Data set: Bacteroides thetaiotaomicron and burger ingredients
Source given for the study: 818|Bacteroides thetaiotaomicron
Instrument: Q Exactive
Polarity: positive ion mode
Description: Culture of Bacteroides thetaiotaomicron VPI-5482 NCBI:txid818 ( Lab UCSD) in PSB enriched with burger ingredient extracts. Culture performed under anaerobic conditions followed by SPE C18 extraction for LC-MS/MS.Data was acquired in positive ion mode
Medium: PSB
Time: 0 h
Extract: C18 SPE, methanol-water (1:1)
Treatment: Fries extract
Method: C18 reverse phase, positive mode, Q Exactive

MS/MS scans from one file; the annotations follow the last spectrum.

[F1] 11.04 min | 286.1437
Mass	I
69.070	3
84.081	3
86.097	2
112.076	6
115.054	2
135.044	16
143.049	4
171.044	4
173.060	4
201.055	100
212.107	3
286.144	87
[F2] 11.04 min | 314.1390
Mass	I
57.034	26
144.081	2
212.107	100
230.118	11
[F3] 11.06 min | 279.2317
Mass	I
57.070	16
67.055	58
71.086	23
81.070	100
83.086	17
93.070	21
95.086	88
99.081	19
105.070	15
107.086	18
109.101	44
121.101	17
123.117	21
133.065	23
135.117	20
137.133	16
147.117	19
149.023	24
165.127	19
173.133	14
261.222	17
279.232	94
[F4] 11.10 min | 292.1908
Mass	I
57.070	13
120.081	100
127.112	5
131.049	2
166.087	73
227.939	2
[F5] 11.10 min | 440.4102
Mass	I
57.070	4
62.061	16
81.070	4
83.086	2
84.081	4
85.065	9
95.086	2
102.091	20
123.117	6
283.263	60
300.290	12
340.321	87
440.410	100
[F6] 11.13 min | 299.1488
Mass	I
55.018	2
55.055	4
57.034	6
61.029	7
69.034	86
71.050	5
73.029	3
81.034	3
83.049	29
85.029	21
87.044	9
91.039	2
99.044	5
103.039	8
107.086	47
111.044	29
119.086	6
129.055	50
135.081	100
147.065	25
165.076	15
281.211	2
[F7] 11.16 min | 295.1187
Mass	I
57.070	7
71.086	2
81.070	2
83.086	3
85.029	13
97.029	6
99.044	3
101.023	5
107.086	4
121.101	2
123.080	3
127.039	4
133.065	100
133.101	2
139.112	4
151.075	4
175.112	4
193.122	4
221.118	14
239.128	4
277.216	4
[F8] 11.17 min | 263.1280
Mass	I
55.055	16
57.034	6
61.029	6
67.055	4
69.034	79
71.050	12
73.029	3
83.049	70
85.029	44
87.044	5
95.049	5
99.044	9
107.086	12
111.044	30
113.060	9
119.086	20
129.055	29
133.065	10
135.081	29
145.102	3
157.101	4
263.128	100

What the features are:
F1 (286.1437): C17H19NO3, seen as [M+H]+. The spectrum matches Piperine, O=C(C=CC=Cc1ccc2c(c1)OCO2)N1CCCCC1 (MSI level 2). (Alkaloids and derivatives).
Assigned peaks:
m/z 84.081 C5H10N+ tetrahydropyridinium (piperidine type)
m/z 86.097 C5H12N+ (piece *N1CCCCC1)
m/z 112.076 C6H10NO+ (piece *C(=O)N1CCCCC1)
m/z 115.054 C9H7+
m/z 135.044 C8H7O2+
m/z 143.049 C10H7O+
m/z 171.044 C11H7O2+
m/z 173.060 C11H9O2+ (piece *C=CC=Cc1ccc2c(c1)OCO2)
m/z 201.055 C12H9O3+ (piece *C(=O)C=CC=Cc1ccc2c(c1)OCO2)
m/z 286.144 C17H20NO3+ (precursor)
F2 (314.1390): Likely formula C18H19NO4 ([M+H]+, ion C18H20NO4+). Confidence 0.78.
Assigned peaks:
m/z 57.034 C3H5O+
m/z 212.107 C14H14NO+
m/z 230.118 C14H16NO2+ loss of C4H4O2
F3 (279.2317): Composition C18H31O2+; not identified further. Likely class: Fatty Acyls.
Assigned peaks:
m/z 57.070 C4H9+
m/z 67.055 C5H7+
m/z 71.086 C5H11+
m/z 81.070 C6H9+
m/z 83.086 C6H11+
m/z 93.070 C7H9+
m/z 95.086 C7H11+
m/z 99.081 C6H11O+
m/z 105.070 C8H9+
m/z 107.086 C8H11+
m/z 109.101 C8H13+
m/z 121.101 C9H13+
m/z 123.117 C9H15+
m/z 133.065 C9H9O+
m/z 135.117 C10H15+
m/z 137.133 C10H17+
m/z 147.117 C11H15+
m/z 165.127 C11H17O+
m/z 261.222 C18H29O+ loss of H2O
m/z 279.232 C18H31O2+ (precursor)
F4 (292.1908): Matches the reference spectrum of Phe-C8:0. Formula C17H25NO3, ion [M+H]+, structure CCCCCCCC(=O)NC(Cc1ccccc1)C(=O)O.
Assigned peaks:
m/z 57.070 C4H9+ (piece *CCCC)
m/z 120.081 C8H10N+ phenylalanine immonium
m/z 127.112 C8H15O+ (piece *C(=O)CCCCCCC)
m/z 131.049 C9H7O+
m/z 166.087 C9H12NO2+ (piece *NC(Cc1ccccc1)C(=O)O)
F5 (440.4102): Likely formula C27H53NO3 ([M+H]+, ion C27H54NO3+). Likely class: Fatty Acyls. Confidence 0.98.
Assigned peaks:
m/z 57.070 C4H9+
m/z 62.061 C2H8NO+
m/z 81.070 C6H9+
m/z 84.081 C5H10N+
m/z 85.065 C5H9O+
m/z 102.091 C5H12NO+
m/z 123.117 C9H15+
m/z 283.263 C18H35O2+
m/z 300.290 C18H38NO2+
m/z 340.321 C21H42NO2+
m/z 440.410 C27H54NO3+ (precursor)
Ranked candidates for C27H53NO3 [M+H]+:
CCCCCCCCCCCCCCCC(=O)OCCN1C(C)(C)CC(O)CC1(C)C (in silico): 0.20
something else: 0.80
F6 (299.1488): Likely formula C15H22O6 ([M+H]+, ion C15H23O6+). Confidence 0.98.
Assigned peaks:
m/z 55.055 C4H7+
m/z 57.034 C3H5O+
m/z 61.029 C2H5O2+
m/z 69.034 C4H5O+
m/z 71.050 C4H7O+
m/z 83.049 C5H7O+
m/z 85.029 C4H5O2+
m/z 87.044 C4H7O2+
m/z 99.044 C5H7O2+
m/z 103.039 C4H7O3+
m/z 107.086 C8H11+
m/z 111.044 C6H7O2+
m/z 119.086 C9H11+
m/z 129.055 C6H9O3+
m/z 135.081 C9H11O+
m/z 147.065 C6H11O4+
m/z 165.076 C6H13O5+
Ranked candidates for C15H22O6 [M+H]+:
Cc1ccc(C2OCC(O)C(C(O)C(O)CO)O2)cc1C: 0.14
Cc1ccc(C2OC(CO)C(O)C(C(O)CO)O2)cc1C: 0.11
Cc1ccc(C2OCC(O)C(C(O)C(O)CO)O2)c(C)c1: 0.05
something else: 0.70
F7 (295.1187): Composition C15H19O6+; not identified further. Confidence 0.99.
Assigned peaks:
m/z 57.070 C4H9+
m/z 85.029 C4H5O2+
m/z 97.029 C5H5O2+
m/z 101.023 C4H5O3+
m/z 107.086 C8H11+
m/z 133.065 C9H9O+
m/z 221.118 C13H17O3+ loss of C2H2O3
m/z 239.128 C13H19O4+ loss of C2O2
F8 (263.1280): Composition C15H19O4+; not identified further.
Assigned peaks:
m/z 55.055 C4H7+
m/z 57.034 C3H5O+
m/z 61.029 C2H5O2+
m/z 67.055 C5H7+
m/z 69.034 C4H5O+
m/z 71.050 C4H7O+
m/z 73.029 C3H5O2+
m/z 83.049 C5H7O+
m/z 85.029 C4H5O2+
m/z 87.044 C4H7O2+
m/z 95.049 C6H7O+
m/z 99.044 C5H7O2+
m/z 107.086 C8H11+
m/z 111.044 C6H7O2+
m/z 113.060 C6H9O2+
m/z 119.086 C9H11+
m/z 129.055 C6H9O3+
m/z 133.065 C9H9O+
m/z 135.081 C9H11O+
m/z 145.102 C11H13+
m/z 157.101 C12H13+
m/z 263.128 C15H19O4+ (precursor)
